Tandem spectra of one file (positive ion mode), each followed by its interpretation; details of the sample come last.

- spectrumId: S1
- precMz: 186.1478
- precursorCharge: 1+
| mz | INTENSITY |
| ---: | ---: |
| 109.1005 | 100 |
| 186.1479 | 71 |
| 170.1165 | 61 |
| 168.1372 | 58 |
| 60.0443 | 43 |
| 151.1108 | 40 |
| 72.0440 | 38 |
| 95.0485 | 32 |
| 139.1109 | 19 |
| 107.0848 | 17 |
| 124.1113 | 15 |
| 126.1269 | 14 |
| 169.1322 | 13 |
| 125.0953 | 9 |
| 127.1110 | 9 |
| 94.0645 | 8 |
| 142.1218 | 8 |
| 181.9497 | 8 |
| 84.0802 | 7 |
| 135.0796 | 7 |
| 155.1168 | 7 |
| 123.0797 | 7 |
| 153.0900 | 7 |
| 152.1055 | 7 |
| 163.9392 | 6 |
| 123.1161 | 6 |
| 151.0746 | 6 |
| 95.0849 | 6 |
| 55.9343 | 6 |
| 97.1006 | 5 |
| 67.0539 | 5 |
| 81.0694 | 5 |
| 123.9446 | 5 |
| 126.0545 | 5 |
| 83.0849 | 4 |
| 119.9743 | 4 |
Peaks explained: 170.1165 C9H16NO2+, 109.1005 C8H13+. The ion is C10H20NO2+. Retention time: 165 s.

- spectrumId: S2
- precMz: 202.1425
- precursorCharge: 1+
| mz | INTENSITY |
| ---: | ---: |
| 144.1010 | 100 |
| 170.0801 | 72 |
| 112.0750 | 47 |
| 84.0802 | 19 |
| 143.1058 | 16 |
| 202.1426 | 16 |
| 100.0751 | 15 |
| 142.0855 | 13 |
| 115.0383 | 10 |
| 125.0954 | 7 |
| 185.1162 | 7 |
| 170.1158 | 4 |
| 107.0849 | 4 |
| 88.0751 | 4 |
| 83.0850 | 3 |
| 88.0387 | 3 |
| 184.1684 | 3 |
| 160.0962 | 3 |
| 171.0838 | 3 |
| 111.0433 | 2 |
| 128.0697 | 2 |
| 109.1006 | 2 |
Assigned ions: 144.1010 C7H14NO2+, 143.1058 C8H15O2+, 112.0750 C6H10NO+, 84.0802 C5H10N+. The ion is C10H20NO3+. Retention time: 165 s.

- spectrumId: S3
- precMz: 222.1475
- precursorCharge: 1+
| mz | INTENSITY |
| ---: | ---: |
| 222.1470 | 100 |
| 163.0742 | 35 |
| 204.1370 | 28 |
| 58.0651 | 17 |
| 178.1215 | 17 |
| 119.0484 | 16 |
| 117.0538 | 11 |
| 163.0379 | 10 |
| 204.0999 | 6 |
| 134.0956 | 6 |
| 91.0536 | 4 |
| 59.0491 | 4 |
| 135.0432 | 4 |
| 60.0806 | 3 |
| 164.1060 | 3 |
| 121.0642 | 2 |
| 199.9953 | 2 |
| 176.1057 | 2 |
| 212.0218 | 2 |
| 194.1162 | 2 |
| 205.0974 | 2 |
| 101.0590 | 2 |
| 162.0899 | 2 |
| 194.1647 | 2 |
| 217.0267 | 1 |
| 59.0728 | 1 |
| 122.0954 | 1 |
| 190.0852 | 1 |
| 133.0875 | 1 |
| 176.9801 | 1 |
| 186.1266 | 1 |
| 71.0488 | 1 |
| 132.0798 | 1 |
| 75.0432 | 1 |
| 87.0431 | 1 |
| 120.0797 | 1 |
Peaks explained: 204.1370 C13H18NO+, 178.1215 C11H16NO+, 163.0742 C10H11O2+, 58.0651 C3H8N+. The ion is C13H20NO2+. Retention time: 166 s.

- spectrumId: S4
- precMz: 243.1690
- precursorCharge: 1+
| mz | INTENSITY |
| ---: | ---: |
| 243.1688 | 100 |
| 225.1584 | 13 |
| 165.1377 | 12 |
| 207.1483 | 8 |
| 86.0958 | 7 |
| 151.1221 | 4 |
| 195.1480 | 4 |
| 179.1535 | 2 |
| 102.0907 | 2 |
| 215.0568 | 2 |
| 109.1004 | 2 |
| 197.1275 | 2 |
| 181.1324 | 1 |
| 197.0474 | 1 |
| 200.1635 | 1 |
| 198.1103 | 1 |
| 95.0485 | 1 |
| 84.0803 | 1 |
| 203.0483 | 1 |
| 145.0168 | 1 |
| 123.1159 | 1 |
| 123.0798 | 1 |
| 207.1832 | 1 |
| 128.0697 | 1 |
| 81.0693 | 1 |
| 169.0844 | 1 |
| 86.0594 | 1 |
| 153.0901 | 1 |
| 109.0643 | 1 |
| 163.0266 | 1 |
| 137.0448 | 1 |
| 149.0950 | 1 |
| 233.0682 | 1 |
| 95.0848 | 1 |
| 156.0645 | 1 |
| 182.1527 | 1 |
Peaks explained: 225.1584 C12H21N2O2+, 207.1483 C12H19N2O+, 195.1480 C11H19N2O+, 165.1377 C10H17N2+, 151.1221 C9H15N2+, 86.0958 C5H12N+. The ion is C12H23N2O3+. Retention time: 163 s.

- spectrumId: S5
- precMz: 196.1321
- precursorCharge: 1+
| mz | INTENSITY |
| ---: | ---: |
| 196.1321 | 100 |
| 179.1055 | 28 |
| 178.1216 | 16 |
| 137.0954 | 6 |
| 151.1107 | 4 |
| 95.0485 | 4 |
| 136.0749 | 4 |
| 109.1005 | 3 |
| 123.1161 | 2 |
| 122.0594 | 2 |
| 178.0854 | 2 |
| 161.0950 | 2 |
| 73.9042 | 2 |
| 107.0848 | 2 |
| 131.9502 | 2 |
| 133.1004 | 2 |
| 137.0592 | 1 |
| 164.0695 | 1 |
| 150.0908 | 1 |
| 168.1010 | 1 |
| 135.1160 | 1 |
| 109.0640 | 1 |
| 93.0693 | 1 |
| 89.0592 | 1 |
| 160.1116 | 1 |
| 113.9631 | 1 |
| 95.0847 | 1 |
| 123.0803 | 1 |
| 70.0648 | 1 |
Main product ions: 179.1055 C11H15O2+, 178.1216 C11H16NO+, 151.1107 C10H15O+, 137.0954 C9H13O+. The ion is C11H18NO2+. Retention time: 170 s.

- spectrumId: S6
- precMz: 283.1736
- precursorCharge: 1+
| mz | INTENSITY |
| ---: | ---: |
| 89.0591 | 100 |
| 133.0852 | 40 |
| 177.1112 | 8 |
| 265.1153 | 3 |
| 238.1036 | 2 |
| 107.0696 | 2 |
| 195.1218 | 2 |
Peaks explained: 133.0852 C6H13O3+, 89.0591 C4H9O2+. Putatively Hexaethylene glycol (C12H26O7, [M+H]+): OCCOCCOCCOCCOCCOCCO. (Organic oxygen compounds > Organooxygen compounds). Retention time: 168 s.

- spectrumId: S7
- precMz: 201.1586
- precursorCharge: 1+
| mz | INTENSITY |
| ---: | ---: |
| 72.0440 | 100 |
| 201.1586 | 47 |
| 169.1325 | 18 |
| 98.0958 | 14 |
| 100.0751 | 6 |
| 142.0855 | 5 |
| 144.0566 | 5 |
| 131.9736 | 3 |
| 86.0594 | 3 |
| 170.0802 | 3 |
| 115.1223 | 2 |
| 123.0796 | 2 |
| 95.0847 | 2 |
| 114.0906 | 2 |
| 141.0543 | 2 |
Fragments: 169.1325 C9H17N2O+, 72.0440 C3H6NO+. The ion is C10H21N2O2+. Retention time: 169 s.

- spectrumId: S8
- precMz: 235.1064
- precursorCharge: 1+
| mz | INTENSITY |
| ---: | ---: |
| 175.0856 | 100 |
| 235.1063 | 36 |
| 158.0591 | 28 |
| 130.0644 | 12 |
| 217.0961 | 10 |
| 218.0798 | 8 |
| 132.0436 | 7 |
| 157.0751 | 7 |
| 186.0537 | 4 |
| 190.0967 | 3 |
Fragment formulas: 175.0856 C10H11N2O+, 158.0591 C10H8NO+. Likely formula C12H14N2O3 ([M+H]+, ion C12H15N2O3+). Retention time: 167 s.
Chance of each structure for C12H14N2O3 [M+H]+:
- COC(=O)C(N)CC1C(=O)Nc2ccccc21 (in silico): 0.15
- COC(=O)CC1c2ccccc2NC(=O)C1N: 0.05
- COC(=O)C1CC2c3ccccc3NOC2N1: 0.05
- COC(=O)C1CC2(O)c3ccccc3NC2N1: 0.05
- something else: 0.70

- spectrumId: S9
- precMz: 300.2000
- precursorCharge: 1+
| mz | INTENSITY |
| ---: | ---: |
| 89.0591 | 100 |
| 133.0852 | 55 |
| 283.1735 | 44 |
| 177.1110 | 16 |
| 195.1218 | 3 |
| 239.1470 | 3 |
Fragments: 283.1735 C12H27O7+, 133.0852 C6H13O3+, 89.0591 C4H9O2+. Hexaethylene glycol, OCCOCCOCCOCCOCCOCCO; C12H26O7, [M+NH4]+. No standard was run. Likely class: Organooxygen compounds. Retention time: 167 s.
Chance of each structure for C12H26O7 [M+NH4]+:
- Hexaethylene glycol, OCCOCCOCCOCCOCCOCCO: 0.95
- something else: 0.05

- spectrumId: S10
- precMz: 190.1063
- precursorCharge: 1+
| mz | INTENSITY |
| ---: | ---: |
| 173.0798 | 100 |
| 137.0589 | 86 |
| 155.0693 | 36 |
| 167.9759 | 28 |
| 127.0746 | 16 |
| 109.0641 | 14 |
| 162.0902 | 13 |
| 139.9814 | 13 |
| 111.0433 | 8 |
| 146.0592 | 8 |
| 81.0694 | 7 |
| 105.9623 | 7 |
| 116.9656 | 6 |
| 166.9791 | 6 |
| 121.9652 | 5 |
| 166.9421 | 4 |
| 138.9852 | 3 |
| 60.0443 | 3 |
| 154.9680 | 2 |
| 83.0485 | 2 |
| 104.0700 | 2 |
Main product ions: 173.0798 C8H13O4+, 155.0693 C8H11O3+, 137.0589 C8H9O2+, 127.0746 C7H11O2+, 111.0433 C6H7O2+, 109.0641 C7H9O+. Likely formula C8H12O4 ([M+NH4]+, ion C8H16NO4+). Retention time: 167 s.

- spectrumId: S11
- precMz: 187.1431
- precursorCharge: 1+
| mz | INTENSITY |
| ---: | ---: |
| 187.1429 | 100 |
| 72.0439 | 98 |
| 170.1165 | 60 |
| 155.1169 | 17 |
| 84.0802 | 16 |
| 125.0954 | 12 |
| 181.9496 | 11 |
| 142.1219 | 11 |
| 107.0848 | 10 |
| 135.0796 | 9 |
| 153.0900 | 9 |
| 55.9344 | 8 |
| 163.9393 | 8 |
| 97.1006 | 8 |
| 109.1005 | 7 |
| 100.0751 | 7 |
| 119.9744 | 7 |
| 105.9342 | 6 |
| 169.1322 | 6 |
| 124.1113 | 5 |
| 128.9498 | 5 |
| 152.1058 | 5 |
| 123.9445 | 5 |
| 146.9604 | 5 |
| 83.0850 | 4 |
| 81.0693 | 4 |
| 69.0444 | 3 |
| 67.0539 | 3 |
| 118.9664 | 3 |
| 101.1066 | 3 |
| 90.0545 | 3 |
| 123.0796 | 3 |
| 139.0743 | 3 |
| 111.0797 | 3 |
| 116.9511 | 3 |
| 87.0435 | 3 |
Fragment formulas: 170.1165 C9H16NO2+, 155.1169 C8H15N2O+, 142.1219 C8H16NO+, 125.0954 C8H13O+, 84.0802 C5H10N+, 72.0439 C3H6NO+. The ion is C9H19N2O2+. Retention time: 163 s.

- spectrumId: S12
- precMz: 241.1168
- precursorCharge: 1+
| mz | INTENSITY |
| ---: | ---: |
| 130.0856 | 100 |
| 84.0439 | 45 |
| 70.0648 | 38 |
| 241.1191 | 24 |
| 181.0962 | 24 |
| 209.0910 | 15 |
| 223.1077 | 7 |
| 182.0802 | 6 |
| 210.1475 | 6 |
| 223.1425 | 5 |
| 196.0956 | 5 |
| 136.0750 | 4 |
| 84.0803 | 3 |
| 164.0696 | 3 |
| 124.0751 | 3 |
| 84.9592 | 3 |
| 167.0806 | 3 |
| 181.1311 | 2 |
Assigned ions: 181.0962 C9H13N2O2+, 130.0856 C6H12NO2+, 84.0439 C4H6NO+, 70.0648 C4H8N+. The ion is C11H17N2O4+. Likely class: Carboxylic acids and derivatives. Retention time: 170 s.
Chance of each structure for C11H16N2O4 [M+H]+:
- COC(=O)C1CCCN1C(=O)C1CCC(=O)N1 (in silico): 0.13
- something else: 0.87

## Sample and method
Listed for the study as a whole: environmental samples, Synechococcus
Acquired on: Q Exactive Plus
Preparation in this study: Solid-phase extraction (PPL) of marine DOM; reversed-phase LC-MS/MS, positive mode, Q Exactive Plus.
This injection: material: algal extract; method: positive mode MS2, Q Exactive Plus
Data set: DOM Inter-Laboratory-LCMS-2021-Lab030
Keywords: DOM, Interlab study
